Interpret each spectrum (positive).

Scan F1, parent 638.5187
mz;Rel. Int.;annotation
621.4922;10000;C34H69O9+ (loss of NH3)
638.5180;8862;precursor
622.4921;4363;C33H68NO9+ (loss of CH4)
371.2284;2288;C16H35O9+
623.4979;1239;
339.3263;1169;C22H43O2+
383.3508;1076;
133.0846;534;
577.4700;481;C32H65O8+ (loss of C2H7NO)
372.2311;427;
Result: Ion formula C34H72NO9+; adduct and structure open. Retention 33.1 min.

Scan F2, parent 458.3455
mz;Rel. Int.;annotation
315.1799;10000;C16H27O6+
441.3201;2517;C25H45O6+ (loss of NH3)
316.1850;1749;
291.2316;1555;
442.3245;633;
121.0636;401;C8H9O+
133.0879;390;
271.1551;377;
335.2531;376;
Result: C25H48NO6+; most likely C25H44O6 as [M+NH4]+. No structure assigned. Retention 25.9 min.
Possible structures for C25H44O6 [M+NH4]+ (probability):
- CCCCCCC(C)(C)c1ccc(OCCOCCOCCOCCOCCO)cc1, p=0.26
- CCCCCCCCCc1ccc(OCCOCCOCCOCCOCCO)cc1, p=0.11
- CCCCCC(C)(CC)c1ccc(OCCOCCOCCOCCOCCO)cc1, p=0.04
- something else, p=0.59

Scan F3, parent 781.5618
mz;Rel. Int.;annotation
373.2747;10000;C24H37O3+
355.2641;8569;C24H35O2+
357.2792;6152;C24H37O2+
374.2776;4075;
337.2531;3577;
356.2676;2949;
375.2877;1576;C24H39O3+
338.2563;1150;
358.2808;1042;
781.5588;682;precursor
Result: Ion formula C48H77O8+; adduct and structure open. Retention 20.5 min.

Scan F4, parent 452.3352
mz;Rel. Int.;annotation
399.2890;10000;C26H39O3+ (loss of 2 H2O + NH3)
400.2921;2585;
452.3357;1538;precursor
339.2660;1155;C24H35O+
381.2893;856;
401.2972;467;
105.0695;455;C8H9+
119.0833;384;
321.2580;346;
107.0807;312;
Result: Precursor ion composition C26H46NO5+; no structure assigned. Retention 22.1 min.

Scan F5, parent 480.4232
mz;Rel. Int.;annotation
463.4009;10000;C26H55O6+ (loss of NH3)
464.3999;1775;
133.0865;1503;
357.3325;788;
313.3055;764;
419.3709;720;C24H51O5+ (loss of C2H7NO)
465.4049;493;
Result: C26H58NO6+; most likely C26H54O6 as [M+NH4]+. No structure assigned. Retention 33.1 min.
Possible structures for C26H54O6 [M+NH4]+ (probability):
- 2-[2-[2-[2-(2-hexadecoxyethoxy)ethoxy]ethoxy]ethoxy]ethanol, CCCCCCCCCCCCCCCCOCCOCCOCCOCCOCCO, p=0.46
- something else, p=0.54

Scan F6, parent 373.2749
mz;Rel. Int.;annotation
373.2716;10000;precursor
355.2645;4758;C24H35O2+ (loss of H2O)
109.0648;3154;C7H9O+
337.2513;1525;C24H33O+ (loss of 2 H2O)
356.2719;1378;
357.2614;1161;
97.0659;1066;C6H9O+
338.2562;1031;
371.2484;945;
107.0897;632;
Result: Ion formula C24H37O3+; adduct and structure open. Retention 22.8 min.

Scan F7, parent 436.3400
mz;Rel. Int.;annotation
383.2943;10000;C26H39O2+ (loss of 2 H2O + NH3)
384.2953;2510;
365.2828;1554;C26H37O+ (loss of H9NO3)
436.3412;1181;precursor
385.2967;652;
366.2854;442;
283.2055;393;
119.0851;321;C9H11+
105.0690;319;C8H9+
Result: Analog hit: ChenoDeoxyCholic acid | CC(CCC(=O)O)C1CCC2C3C(O)CC4CC(O)CCC4(C)C3CCC12C | [M+NH4]+ | delta +26.0157 | +C2H2. So [M+NH4]+ of C26H42O4. The link is tentative. Retention 21.1 min.

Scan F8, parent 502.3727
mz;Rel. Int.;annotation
359.2046;10000;C18H31O7+
485.3447;7192;C27H49O7+ (loss of NH3)
291.2324;4561;
360.2097;2065;
315.1792;1738;C16H27O6+
335.2506;1615;
486.3489;1377;
121.0637;1021;C8H9O+
277.2144;986;
133.0820;584;
Result: C27H52NO7+; most likely C27H48O7 as [M+NH4]+. No structure assigned. Retention 25.6 min.
Possible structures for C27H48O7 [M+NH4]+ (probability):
- CCCCCCC(C)(C)c1ccc(OCCOCCOCCOCCOCCOCCO)cc1, p=0.16
- CCCCCCCCCc1ccc(OCCOCCOCCOCCOCCOCCO)cc1, p=0.04
- something else, p=0.80

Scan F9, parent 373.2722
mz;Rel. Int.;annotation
355.2629;10000;C24H35O2+ (loss of H2O)
337.2513;2170;C24H33O+ (loss of 2 H2O)
356.2650;2085;
373.2693;2035;precursor
105.0680;1306;C8H9+
107.0858;662;C8H11+
119.0842;645;C9H11+
371.2525;637;
338.2606;567;
335.2390;528;
Result: Tentative composition C24H37O3+. Possibly formed in the source. Retention 19.4 min.

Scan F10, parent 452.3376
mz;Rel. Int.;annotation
399.2921;10000;C26H39O3+ (loss of 2 H2O + NH3)
400.2955;1974;
452.3398;1289;precursor
381.3022;1032;
339.2758;955;
321.2530;363;
107.0812;361;
105.0719;307;
119.0791;307;
Result: Level 4: C26H46NO5+. Retention 22.1 min.

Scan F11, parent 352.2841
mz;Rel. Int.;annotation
299.2351;10000;C21H31O+ (loss of 2 H2O + NH3)
317.2458;2898;C21H33O2+ (loss of H2O + NH3)
300.2433;2676;
281.2254;1788;C21H29+ (loss of H9NO3)
318.2484;857;
105.0719;501;
107.0837;492;C8H11+
352.2837;475;precursor
119.0887;377;
Result: Ion formula C21H38NO3+; adduct and structure open. Retention 21.0 min.
Possible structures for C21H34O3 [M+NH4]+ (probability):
- CC(=O)C1CCC2C3CC(O)C4CC(O)CCC4(C)C3CCC12C, p=0.30
- 5alpha-pregnan-3alpha,11beta-diol-20-one, CC(=O)C1CCC2C3CCC4CC(O)CCC4(C)C3C(O)CC12C, p=0.23
- 3alpha,12alpha-Dihydroxy-5beta-pregnan-20-one, CC(=O)C1CCC2C3CCC4CC(O)CCC4(C)C3CC(O)C12C, p=0.05
- 3beta,14beta-dihydroxy-5beta-pregnane-20-one, CC(=O)C1CCC2(O)C3CCC4CC(O)CCC4(C)C3CCC12C, p=0.03
- CC(=O)C1CCC2C3C(O)CC4CC(O)CCC4(C)C3CCC12C, p=0.03
- something else, p=0.36

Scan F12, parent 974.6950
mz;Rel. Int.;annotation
371.2568;10000;C24H35O3+
479.3327;9893;
480.3391;7124;
372.2641;6001;
353.2469;3435;C24H33O2+
958.6587;2184;C55H92NO12+ (loss of CH4)
354.2500;2133;C16H36NO7+
501.3203;1866;
481.3401;1791;
443.3122;1639;C28H43O4+
Result: C56H96NO12+; most likely C28H46O6 as [2M+NH4]+. No structure assigned. Another ion of the same compound would help confirm this. Retention 21.5 min.

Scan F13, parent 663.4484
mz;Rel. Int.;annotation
663.4521;10000;precursor
607.3880;6357;C38H56O4P+ (loss of C4H8)
383.1381;4666;C22H24O4P+
327.0773;4656;
439.2032;3538;C26H32O4P+
608.3937;3257;
551.3274;2241;C34H48O4P+
495.2650;1659;C30H40O4P+
384.1485;1215;
440.1979;1122;
Result: Formula C42H63O4P, ion [M+H]+. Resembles Tris(2,4-di-tert-butylphenyl)phosphate (CC(C)(C)c1ccc(OP(=O)(Oc2ccc(C(C)(C)C)cc2C(C)(C)C)Oc2ccc(C(C)(C)C)cc2C(C)(C)C)c(C(C)(C)C)c1) but not peak for peak; possibly an isomer. Retention 34.0 min.

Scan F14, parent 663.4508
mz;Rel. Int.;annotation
663.4463;10000;precursor
607.3877;7710;C38H56O4P+ (loss of C4H8)
383.1380;7432;C22H24O4P+
327.0775;6763;
439.2044;5220;C26H32O4P+
608.3906;2988;
551.3247;2905;C34H48O4P+
384.1459;1946;
552.3344;1832;
495.2648;1467;C30H40O4P+
Result: Level 3: C42H63O4P | [M+H]+ | Tris(2,4-di-tert-butylphenyl)phosphate or isomer | CC(C)(C)c1cc(C(C)(C)C)ccc1OP(=O)(Oc1ccc(C(C)(C)C)cc1C(C)(C)C)Oc1ccc(C(C)(C)C)cc1C(C)(C)C. Retention 33.7 min.

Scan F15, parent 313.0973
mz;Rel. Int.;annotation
313.0969;10000;precursor
266.0839;3093;
295.0856;3071;C20H11N2O+ (loss of H2O)
267.0901;2272;C19H11N2+ (loss of CH2O2)
296.0887;872;
294.0801;775;
268.0950;523;
265.0774;287;
Result: C20H13N2O2+; most likely C20H12N2O2 as [M+H]+. No structure assigned. Retention 23.6 min.
Possible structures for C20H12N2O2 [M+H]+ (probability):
- 5,8-dihydroquinolino[4,3-b]acridine-6,13-dione, O=c1c2ccccc2[nH]c2cc3c(=O)[nH]c4ccccc4c3cc12, p=0.19
- 5,12-dihydroquinolino[4,3-j]phenanthridine-6,13-dione, O=c1[nH]c2ccccc2c2cc3c(=O)[nH]c4ccccc4c3cc12, p=0.13
- O=c1[nH]c2ccccc2c2c1c(=O)[nH]c1c3ccccc3ccc12, p=0.10
- Quinacridone, O=c1c2ccccc2[nH]c2cc3c(=O)c4ccccc4[nH]c3cc12, p=0.07
- 5,13-dihydroquinolino[2,3-a]acridine-8,14-dione, O=c1c2ccccc2[nH]c2c1ccc1[nH]c3ccccc3c(=O)c12, p=0.04
- something else, p=0.47

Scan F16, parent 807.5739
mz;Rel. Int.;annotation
415.2821;10000;
416.2848;5767;
417.2866;1053;
456.3070;902;
807.5718;721;precursor
457.3047;633;C30H42NaO2+
433.2964;536;C26H41O5+
Result: Ion formula C48H80NaO8+; adduct and structure open. Retention 20.4 min.

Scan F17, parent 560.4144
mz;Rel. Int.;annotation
543.3865;10000;C30H55O8+ (loss of NH3)
560.4137;5195;precursor
403.2308;4155;C20H35O8+
544.3883;3882;
291.2290;2842;C19H31O2+
305.2424;1595;C20H33O2+
404.2219;1417;C19H34NO8+
315.1756;1261;C16H27O6+
467.3381;1154;C27H47O6+ (loss of C3H11NO2)
558.3789;1143;
Result: Ion formula C30H58NO8+; adduct and structure open. Retention 26.6 min.

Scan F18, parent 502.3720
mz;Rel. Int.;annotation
359.2057;10000;C18H31O7+
485.3457;4712;C27H49O7+ (loss of NH3)
291.2316;3533;
360.2104;1769;
121.0634;1315;C8H9O+
486.3478;1246;
133.0854;993;
335.2580;820;
271.1541;698;C14H23O5+
315.1803;623;C16H27O6+
Result: C27H52NO7+; most likely C27H48O7 as [M+NH4]+. No structure assigned. Retention 25.9 min.
Possible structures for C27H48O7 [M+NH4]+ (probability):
- CCCCCCC(C)(C)c1ccc(OCCOCCOCCOCCOCCOCCO)cc1, p=0.16
- CCCCCCCCCc1ccc(OCCOCCOCCOCCOCCOCCO)cc1, p=0.04
- something else, p=0.80

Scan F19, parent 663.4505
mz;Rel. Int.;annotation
663.4514;10000;precursor
607.3865;8286;C38H56O4P+ (loss of C4H8)
383.1418;4189;C22H24O4P+
439.2039;3501;C26H32O4P+
551.3322;3401;C34H48O4P+
608.3889;3354;
327.0784;3337;
440.2029;1632;
495.2608;1626;
384.1374;1565;
Result: Formula C42H63O4P, ion [M+H]+. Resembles Tris(2,4-di-tert-butylphenyl)phosphate (c1cc(C(C)(C)C)cc(C(C)(C)C)c1OP(=O)(Oc1ccc(C(C)(C)C)cc1C(C)(C)C)Oc1ccc(C(C)(C)C)cc1C(C)(C)C) but not peak for peak; possibly an isomer. Retention 34.0 min.

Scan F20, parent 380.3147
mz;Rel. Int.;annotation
327.2683;10000;C23H35O+ (loss of 2 H2O + NH3)
328.2697;2634;
345.2788;1735;C23H37O2+ (loss of H2O + NH3)
309.2546;1571;C23H33+ (loss of H9NO3)
105.0677;548;C8H9+
346.2822;451;
107.0852;360;C8H11+
119.0828;324;
380.3183;322;precursor
Result: Level 3: related to the [M+NH4]+ ion of ChenoDeoxyCholic acid, CC(CCC(=O)O)C1CCC2C3C(O)CC4CC(O)CCC4(C)C3CCC12C, with -CH2O (-30.0106 Da). Ion C23H42NO3+, neutral C23H38O3. Treat the relationship as a lead only. Retention 24.6 min.

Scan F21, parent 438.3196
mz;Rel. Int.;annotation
385.2735;10000;C25H37O3+ (loss of 2 H2O + NH3)
386.2763;2413;
353.2487;1093;C24H33O2+ (loss of CH11NO3)
367.2625;851;C25H35O2+ (loss of H9NO3)
335.2352;641;C24H31O+
438.3178;449;precursor
387.2744;380;
403.2830;304;
Result: Ion formula C25H44NO5+; adduct and structure open. Retention 20.6 min.

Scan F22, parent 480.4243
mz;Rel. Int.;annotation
463.3983;10000;C26H55O6+ (loss of NH3)
464.4039;3176;
133.0842;1395;
313.3149;958;
419.3726;838;C24H51O5+ (loss of C2H7NO)
357.3307;607;
465.4056;513;
89.0553;410;
Result: C26H58NO6+; most likely C26H54O6 as [M+NH4]+. No structure assigned. Class: Organooxygen compounds. Retention 33.1 min.
Possible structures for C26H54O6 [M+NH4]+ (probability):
- 2-[2-[2-[2-(2-hexadecoxyethoxy)ethoxy]ethoxy]ethoxy]ethanol, CCCCCCCCCCCCCCCCOCCOCCOCCOCCOCCO, p=0.46
- something else, p=0.54

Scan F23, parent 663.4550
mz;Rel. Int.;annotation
663.4514;10000;precursor
607.3878;7632;C38H56O4P+ (loss of C4H8)
383.1402;6543;C22H24O4P+
439.1992;4600;C26H32O4P+
608.3885;4150;
327.0778;4060;
551.3318;2590;C34H48O4P+
495.2643;1896;C30H40O4P+
440.2062;1451;
552.3323;1249;
Result: Level 3: C42H63O4P | [M+H]+ | Tris(2,4-di-tert-butylphenyl)phosphate or isomer | CC(C)(C)c1ccc(OP(=O)(Oc2ccc(C(C)(C)C)cc2C(C)(C)C)Oc2ccc(C(C)(C)C)cc2C(C)(C)C)c(C(C)(C)C)c1. Retention 34.1 min.

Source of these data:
Sample origin: Bacteria (unidentified marine isolate)
Instrument: micrOTOF-Q II
Extract: ethyl acetate
Material: bacterial culture extract
Insecticidal activity class: C
Medium: A1 liquid medium
Method: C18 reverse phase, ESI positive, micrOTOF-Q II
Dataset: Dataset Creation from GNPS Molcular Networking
Keywords: Marine, Bacteria
